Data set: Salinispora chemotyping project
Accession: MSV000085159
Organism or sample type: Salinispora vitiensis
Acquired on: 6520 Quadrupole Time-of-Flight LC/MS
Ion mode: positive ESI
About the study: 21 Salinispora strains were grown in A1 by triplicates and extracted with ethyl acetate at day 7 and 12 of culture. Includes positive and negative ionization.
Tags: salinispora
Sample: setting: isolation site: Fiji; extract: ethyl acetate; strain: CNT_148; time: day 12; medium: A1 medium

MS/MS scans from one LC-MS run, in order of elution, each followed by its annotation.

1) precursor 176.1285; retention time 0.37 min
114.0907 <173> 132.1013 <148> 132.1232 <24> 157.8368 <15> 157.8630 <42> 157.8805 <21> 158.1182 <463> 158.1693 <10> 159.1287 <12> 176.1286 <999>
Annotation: C8H18NO3+; most likely C8H17NO3 as [M+H]+. No structure assigned. (p = 0.91).
Assigned peaks: 114.0907 = C6H12NO+ (loss of C2H6O2); 132.1013 = C6H14NO2+ (loss of C2H4O); 158.1182 = C8H16NO2+ (loss of H2O); 176.1286 = C8H18NO3+ (precursor)

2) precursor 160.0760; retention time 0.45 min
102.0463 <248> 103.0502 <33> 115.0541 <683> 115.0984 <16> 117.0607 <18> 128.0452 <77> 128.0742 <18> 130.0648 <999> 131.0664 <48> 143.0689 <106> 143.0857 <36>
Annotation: C10H10NO+; most likely C10H9NO as [M+H]+. No structure assigned. (p = 0.98).
Assigned peaks: 102.0463 = C8H6+•; 115.0541 = C9H7+ (loss of CH3NO); 130.0648 = C9H8N+ (loss of CH2O)

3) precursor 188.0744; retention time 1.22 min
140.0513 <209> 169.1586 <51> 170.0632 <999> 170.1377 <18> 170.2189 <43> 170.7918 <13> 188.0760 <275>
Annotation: C8H14NO2S+; most likely C8H13NO2S as [M+H]+. No structure assigned. (p = 0.92).
Assigned peaks: 170.0632 = C8H12NOS+ (loss of H2O)
Candidates for C8H13NO2S [M+H]+, with the chance of each: 1-[5-(2-hydroxyethyl)-4-methyl-1,3-thiazol-2-yl]ethanol, Cc1nc(C(C)O)sc1CCO 0.10; not listed 0.90

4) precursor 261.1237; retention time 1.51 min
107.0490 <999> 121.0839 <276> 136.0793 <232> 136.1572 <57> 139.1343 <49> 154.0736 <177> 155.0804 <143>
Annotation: cyclo(tyrosyl-prolyl), O=C1NC(Cc2ccc(O)cc2)C(=O)N2CCCC12 or a close isomer (C14H16N2O3, [M+H]+). Class: Carboxylic acids and derivatives. (p = 0.90).
Assigned peaks: 107.0490 = C7H7O+; 154.0736 = C7H10N2O2+•; 155.0804 = C7H11N2O2+
Candidates for C14H16N2O3 [M+H]+, with the chance of each: cyclo(tyrosyl-prolyl), O=C1NC(Cc2ccc(O)cc2)C(=O)N2CCCC12 0.90; not listed 0.10

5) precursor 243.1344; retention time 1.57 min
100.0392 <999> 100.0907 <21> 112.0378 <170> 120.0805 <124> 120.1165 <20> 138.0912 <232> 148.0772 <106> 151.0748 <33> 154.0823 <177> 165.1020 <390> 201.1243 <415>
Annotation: C11H18N2O4, [M+H]+: UNII-73HDP58ZFK or an isomer (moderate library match). CC(=O)N(O)CCCCCN1C(=O)CCC1=O Ambiguous: CC(=O)N(O)CCCCCn1c(O)ccc1O fits too. Belongs to Organic acids and derivatives / Carboxylic acids and derivatives.
Assigned peaks: 100.0392 = C4H6NO2+; 120.0805 = C8H10N+; 138.0912 = C8H12NO+; 165.1020 = C9H13N2O+ (loss of C2H6O3); 201.1243 = C9H17N2O3+ (loss of C2H2O)

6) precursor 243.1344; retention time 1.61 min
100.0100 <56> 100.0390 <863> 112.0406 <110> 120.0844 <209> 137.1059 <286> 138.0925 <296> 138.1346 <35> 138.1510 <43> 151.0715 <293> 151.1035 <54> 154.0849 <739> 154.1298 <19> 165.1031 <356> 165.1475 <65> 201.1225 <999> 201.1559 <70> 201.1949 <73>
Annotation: [M+H]+ of C11H18N2O4. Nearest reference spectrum UNII-73HDP58ZFK, CC(=O)N(O)CCCCCN1C(=O)CCC1=O; the fit is partial, so an isomer is as likely. Ambiguous: CC(=O)N(O)CCCCCn1c(O)ccc1O fits too. (Organic acids and derivatives > Carboxylic acids and derivatives).
Assigned peaks: 100.0390 = C4H6NO2+; 137.1059 = C8H13N2+; 154.0849 = C8H12NO2+ (loss of C3H7NO2); 165.1031 = C9H13N2O+ (loss of C2H6O3); 201.1225 = C9H17N2O3+ (loss of C2H2O)

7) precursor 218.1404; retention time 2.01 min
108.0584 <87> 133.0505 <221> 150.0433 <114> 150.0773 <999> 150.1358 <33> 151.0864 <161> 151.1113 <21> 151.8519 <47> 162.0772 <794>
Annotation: C11H16N5+; most likely C11H15N5 as [M+H]+. No structure assigned. (p = 0.96).
Assigned peaks: 133.0505 = C6H5N4+ (loss of C5H11N); 150.0773 = C6H8N5+ (loss of C5H8); 162.0772 = C7H8N5+ (loss of C4H8)
Candidates for C11H15N5 [M+H]+, with the chance of each: 9-methyl-N-(3-methylbut-2-enyl)purin-6-amine, CC(C)=CCNc1ncnc2c1ncn2C 0.50; CC(C)=CCNc1ncnc2c1cnn2C 0.07; 7-methyl-N-(3-methylbut-2-enyl)purin-6-amine, CC(C)=CCNc1ncnc2ncn(C)c12 0.07; not listed 0.36

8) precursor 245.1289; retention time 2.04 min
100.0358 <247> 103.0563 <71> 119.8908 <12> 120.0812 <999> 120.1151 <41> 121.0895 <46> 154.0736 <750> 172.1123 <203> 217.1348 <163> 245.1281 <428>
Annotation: The ion is C14H17N2O2+. Class: Carboxylic acids and derivatives. (p = 1.00).
Assigned peaks: 120.0812 = C8H10N+; 154.0736 = C7H10N2O2+•; 172.1123 = C12H14N+ (loss of C2H3NO2); 217.1348 = C13H17N2O+ (loss of CO); 245.1281 = C14H17N2O2+ (precursor)

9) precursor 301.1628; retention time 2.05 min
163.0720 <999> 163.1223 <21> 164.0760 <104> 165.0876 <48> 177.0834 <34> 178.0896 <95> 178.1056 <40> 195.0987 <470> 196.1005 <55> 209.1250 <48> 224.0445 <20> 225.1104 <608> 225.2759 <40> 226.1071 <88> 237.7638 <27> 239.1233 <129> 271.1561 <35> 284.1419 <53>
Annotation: C11H21N6O4+; most likely C11H20N6O4 as [M+H]+. No structure assigned. (p = 0.91).
Assigned peaks: 195.0987 = C7H11N6O+; 209.1250 = C6H17N4O4+ (loss of C5H4N2); 239.1233 = C9H15N6O2+ (loss of C2H6O2)
Candidates, with the chance of each: COCNc1nc(N(CO)COC)nc(N(CO)COC)n1 as [M+H-H2O]+ 0.18; COCNc1nc(NC(C)=O)nc(N(COC)COC)n1 as [M+H]+ 0.07; COCN(CO)c1nc(NCO)nc(N(COC)COC)n1 as [M+H-H2O]+ 0.06; COCNc1nc(N(C)COC)nc(N(C=O)COC)n1 as [M+H]+ 0.04; not listed 0.65

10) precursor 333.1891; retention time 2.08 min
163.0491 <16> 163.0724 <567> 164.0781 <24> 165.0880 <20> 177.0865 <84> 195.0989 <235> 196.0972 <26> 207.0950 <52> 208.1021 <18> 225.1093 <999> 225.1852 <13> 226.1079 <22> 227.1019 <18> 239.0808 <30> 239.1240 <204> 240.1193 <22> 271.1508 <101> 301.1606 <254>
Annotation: C12H25N6O5+; most likely C12H24N6O5 as [M+H]+. No structure assigned. (p = 0.96).
Assigned peaks: 163.0724 = C6H7N6+; 177.0865 = C6H13N2O4+; 195.0989 = C9H13N3O2+•; 225.1093 = C10H15N3O3+•; 239.1240 = C9H15N6O2+ (loss of C3H10O3); 271.1508 = C10H19N6O3+ (loss of C2H6O2); 301.1606 = C11H21N6O4+ (loss of CH4O)
Candidates for C12H24N6O5 [M+H]+, with the chance of each: COCN(COC)c1nc(NCO)nc(N(COC)COC)n1 0.47; COCNc1nc(N(CO)COC)nc(N(COC)COC)n1 0.30; not listed 0.23

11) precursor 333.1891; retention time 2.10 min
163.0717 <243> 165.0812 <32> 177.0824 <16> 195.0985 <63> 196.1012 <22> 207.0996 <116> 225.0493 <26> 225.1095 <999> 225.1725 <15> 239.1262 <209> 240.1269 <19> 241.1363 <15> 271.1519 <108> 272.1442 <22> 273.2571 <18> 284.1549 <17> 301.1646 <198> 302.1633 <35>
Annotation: C12H25N6O5+; most likely C12H24N6O5 as [M+H]+. No structure assigned. (p = 0.93).
Assigned peaks: 195.0985 = C6H15N2O5+; 207.0996 = C10H13N3O2+•; 225.1095 = C10H15N3O3+•; 271.1519 = C10H19N6O3+ (loss of C2H6O2)
Candidates for C12H24N6O5 [M+H]+, with the chance of each: COCN(COC)c1nc(NCO)nc(N(COC)COC)n1 0.47; COCNc1nc(N(CO)COC)nc(N(COC)COC)n1 0.30; not listed 0.23

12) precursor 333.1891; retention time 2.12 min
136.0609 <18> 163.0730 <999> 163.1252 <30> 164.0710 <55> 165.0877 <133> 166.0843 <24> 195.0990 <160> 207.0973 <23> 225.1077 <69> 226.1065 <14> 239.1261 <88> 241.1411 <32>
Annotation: C12H25N6O5+; most likely C12H24N6O5 as [M+H]+. No structure assigned. (p = 0.96).
Assigned peaks: 163.0730 = C6H7N6+; 164.0710 = C9H10NO2+; 195.0990 = C9H13N3O2+•
Candidates for C12H24N6O5 [M+H]+, with the chance of each: COCN(COC)c1nc(NCO)nc(N(COC)COC)n1 0.47; COCNc1nc(N(CO)COC)nc(N(COC)COC)n1 0.30; not listed 0.23

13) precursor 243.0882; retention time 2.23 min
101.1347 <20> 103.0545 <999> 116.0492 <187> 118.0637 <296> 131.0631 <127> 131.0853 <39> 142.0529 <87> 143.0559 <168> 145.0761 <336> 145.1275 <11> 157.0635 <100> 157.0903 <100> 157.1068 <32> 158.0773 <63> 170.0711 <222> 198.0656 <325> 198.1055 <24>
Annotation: Formula C12H10N4O2, ion [M+H]+. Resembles lumichrome (Cc1cc2nc3nc(O)nc(O)c3nc2cc1C) but not peak for peak; possibly an isomer. (Pteridines and derivatives).
Assigned peaks: 103.0545 = C8H7+; 116.0492 = C8H6N+; 118.0637 = C8H8N+; 143.0559 = C4H7N4O2+; 145.0761 = C9H9N2+ (loss of C3H2N2O2); 170.0711 = C10H8N3+ (loss of C2H3NO2); 198.0656 = C11H8N3O+ (loss of CH3NO)

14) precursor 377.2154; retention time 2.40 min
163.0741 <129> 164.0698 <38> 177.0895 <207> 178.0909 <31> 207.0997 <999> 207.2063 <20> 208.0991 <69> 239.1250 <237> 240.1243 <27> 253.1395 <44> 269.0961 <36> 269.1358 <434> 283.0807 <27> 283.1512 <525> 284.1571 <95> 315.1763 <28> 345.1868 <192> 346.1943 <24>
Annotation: [M+H]+ of C14H28N6O6; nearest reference COCN(CO)c1nc(N(COC)COC)nc(N(COC)COC)n1, or a close isomer.
Assigned peaks: 163.0741 = C10H11O2+; 239.1250 = C8H19N2O6+; 253.1395 = C9H21N2O6+; 269.1358 = C12H19N3O4+•; 283.1512 = C11H19N6O3+ (loss of C3H10O3)

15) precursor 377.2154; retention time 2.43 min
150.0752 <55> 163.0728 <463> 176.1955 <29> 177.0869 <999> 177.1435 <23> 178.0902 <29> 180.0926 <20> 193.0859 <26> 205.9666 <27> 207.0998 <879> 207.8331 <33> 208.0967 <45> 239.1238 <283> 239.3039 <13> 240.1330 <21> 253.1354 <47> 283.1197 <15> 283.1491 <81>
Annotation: C14H28N6O6, [M+H]+, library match (level 2). SMILES COCN(CO)c1nc(N(COC)COC)nc(N(COC)COC)n1.
Assigned peaks: 163.0728 = C6H7N6+; 239.1238 = C8H19N2O6+; 283.1491 = C11H19N6O3+ (loss of C3H10O3)

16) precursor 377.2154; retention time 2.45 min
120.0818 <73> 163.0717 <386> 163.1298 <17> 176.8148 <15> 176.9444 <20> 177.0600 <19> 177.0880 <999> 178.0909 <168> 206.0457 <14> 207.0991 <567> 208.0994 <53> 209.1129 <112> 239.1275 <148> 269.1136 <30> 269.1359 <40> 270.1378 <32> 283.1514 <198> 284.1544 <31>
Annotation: [M+H]+ of C14H28N6O6; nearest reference COCN(CO)c1nc(N(COC)COC)nc(N(COC)COC)n1, or a close isomer.
Assigned peaks: 207.0991 = C8H11N6O+; 283.1514 = C11H19N6O3+ (loss of C3H10O3)

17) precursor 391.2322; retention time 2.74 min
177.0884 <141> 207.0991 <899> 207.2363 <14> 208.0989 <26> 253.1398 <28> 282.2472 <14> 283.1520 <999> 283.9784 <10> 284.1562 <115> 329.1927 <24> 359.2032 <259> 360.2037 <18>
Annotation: Level 2: Hexa(methoxymethyl)melamine | C15H30N6O6 | [M+H]+ | COCN(COC)c1nc(N(COC)COC)nc(N(COC)COC)n1 Stereochemistry is not determined. (Organonitrogen compounds).
Assigned peaks: 177.0884 = C7H9N6+; 207.0991 = C8H11N6O+; 253.1398 = C9H21N2O6+; 283.1520 = C13H21N3O4+•; 329.1927 = C13H25N6O4+ (loss of C2H6O2); 359.2032 = C14H27N6O5+ (loss of CH4O)

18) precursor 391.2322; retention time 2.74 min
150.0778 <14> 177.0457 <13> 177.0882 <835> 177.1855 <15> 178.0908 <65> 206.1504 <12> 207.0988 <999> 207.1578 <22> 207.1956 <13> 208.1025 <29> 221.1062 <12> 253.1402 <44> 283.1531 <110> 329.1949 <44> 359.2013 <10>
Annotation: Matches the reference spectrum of Hexa(methoxymethyl)melamine. Formula C15H30N6O6, ion [M+H]+, structure COCN(COC)c1nc(N(COC)COC)nc(N(COC)COC)n1. (Organic nitrogen compounds > Organonitrogen compounds).
Assigned peaks: 177.0882 = C7H9N6+; 207.0988 = C8H11N6O+; 253.1402 = C9H21N2O6+; 283.1531 = C13H21N3O4+•

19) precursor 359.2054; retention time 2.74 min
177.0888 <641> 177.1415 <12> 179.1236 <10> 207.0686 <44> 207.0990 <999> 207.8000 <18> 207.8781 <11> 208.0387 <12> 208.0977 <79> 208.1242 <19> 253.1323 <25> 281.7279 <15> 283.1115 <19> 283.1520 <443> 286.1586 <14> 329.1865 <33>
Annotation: The ion is C14H27N6O5+. Class: Organonitrogen compounds. (p = 0.97).
Assigned peaks: 177.0888 = C7H9N6+; 207.0990 = C10H13N3O2+•; 208.0977 = C11H14NO3+; 283.1520 = C11H19N6O3+ (loss of C3H8O2)
Candidates for C14H28N6O6 [M+H-H2O]+, with the chance of each: COCN(CO)c1nc(N(COC)COC)nc(N(COC)COC)n1 0.30; not listed 0.70

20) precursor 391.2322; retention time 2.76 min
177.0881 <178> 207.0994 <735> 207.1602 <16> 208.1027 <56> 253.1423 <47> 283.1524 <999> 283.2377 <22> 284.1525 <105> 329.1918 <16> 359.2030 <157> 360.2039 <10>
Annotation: Level 2: Hexa(methoxymethyl)melamine | C15H30N6O6 | [M+H]+ | COCN(COC)c1nc(N(COC)COC)nc(N(COC)COC)n1.
Assigned peaks: 177.0881 = C7H9N6+; 207.0994 = C8H11N6O+; 283.1524 = C13H21N3O4+•; 329.1918 = C13H25N6O4+ (loss of C2H6O2); 359.2030 = C14H27N6O5+ (loss of CH4O)

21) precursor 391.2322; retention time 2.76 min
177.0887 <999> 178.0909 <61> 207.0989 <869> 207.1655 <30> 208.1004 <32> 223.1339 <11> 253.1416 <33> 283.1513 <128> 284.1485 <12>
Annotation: C15H30N6O6, seen as [M+H]+; assigned to Hexa(methoxymethyl)melamine, COCN(COC)c1nc(N(COC)COC)nc(N(COC)COC)n1. (p = 0.93).
Assigned peaks: 177.0887 = C7H9N6+; 207.0989 = C8H11N6O+; 283.1513 = C13H21N3O4+•
Candidates for C15H30N6O6 [M+H]+, with the chance of each: Hexa(methoxymethyl)melamine, COCN(COC)c1nc(N(COC)COC)nc(N(COC)COC)n1 0.93; not listed 0.07

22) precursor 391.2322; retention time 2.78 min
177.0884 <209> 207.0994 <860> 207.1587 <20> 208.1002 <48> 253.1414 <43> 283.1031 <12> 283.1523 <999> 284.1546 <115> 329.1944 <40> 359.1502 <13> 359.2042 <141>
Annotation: Hexa(methoxymethyl)melamine, C15H30N6O6, [M+H]+, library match (level 2). SMILES COCN(COC)c1nc(N(COC)COC)nc(N(COC)COC)n1. (Organic nitrogen compounds > Organonitrogen compounds).
Assigned peaks: 177.0884 = C7H9N6+; 207.0994 = C8H11N6O+; 283.1523 = C13H21N3O4+•; 359.2042 = C14H27N6O5+ (loss of CH4O)

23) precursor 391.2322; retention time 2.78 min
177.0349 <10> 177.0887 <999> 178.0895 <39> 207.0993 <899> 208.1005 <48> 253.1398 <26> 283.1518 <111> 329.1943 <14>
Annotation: Neutral formula C15H30N6O6 ([M+H]+); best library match Hexa(methoxymethyl)melamine, SMILES C(OC)N(COC)c1nc(N(COC)COC)nc(N(COC)COC)n1. Belongs to Organic nitrogen compounds / Organonitrogen compounds.
Assigned peaks: 177.0887 = C7H9N6+; 207.0993 = C8H11N6O+; 253.1398 = C9H21N2O6+; 283.1518 = C13H21N3O4+•

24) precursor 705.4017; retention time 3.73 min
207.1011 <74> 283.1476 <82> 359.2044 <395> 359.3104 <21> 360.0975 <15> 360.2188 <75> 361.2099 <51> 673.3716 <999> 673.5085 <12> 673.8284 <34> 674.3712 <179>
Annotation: Not annotated.

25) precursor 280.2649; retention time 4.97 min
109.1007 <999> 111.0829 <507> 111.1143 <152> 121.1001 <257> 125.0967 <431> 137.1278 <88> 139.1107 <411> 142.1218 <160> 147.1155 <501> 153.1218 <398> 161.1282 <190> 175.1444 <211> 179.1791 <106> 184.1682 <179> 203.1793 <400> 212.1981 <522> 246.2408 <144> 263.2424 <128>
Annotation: The ion is C18H34NO+. (p = 0.94).
Assigned peaks: 109.1007 = C8H13+; 121.1001 = C9H13+; 125.0967 = C8H13O+; 139.1107 = C9H15O+; 142.1218 = C8H16NO+; 147.1155 = C11H15+; 179.1791 = C13H23+; 184.1682 = C11H22NO+ (loss of C7H12); 203.1793 = C15H23+ (loss of C3H11NO)

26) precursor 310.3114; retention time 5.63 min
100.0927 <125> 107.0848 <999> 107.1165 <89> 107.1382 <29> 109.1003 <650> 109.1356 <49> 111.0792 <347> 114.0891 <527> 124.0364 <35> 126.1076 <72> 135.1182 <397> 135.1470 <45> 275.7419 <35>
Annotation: The ion is C20H40NO+. (p = 0.95).
Assigned peaks: 107.0848 = C8H11+; 109.1003 = C8H13+; 111.0792 = C7H11O+
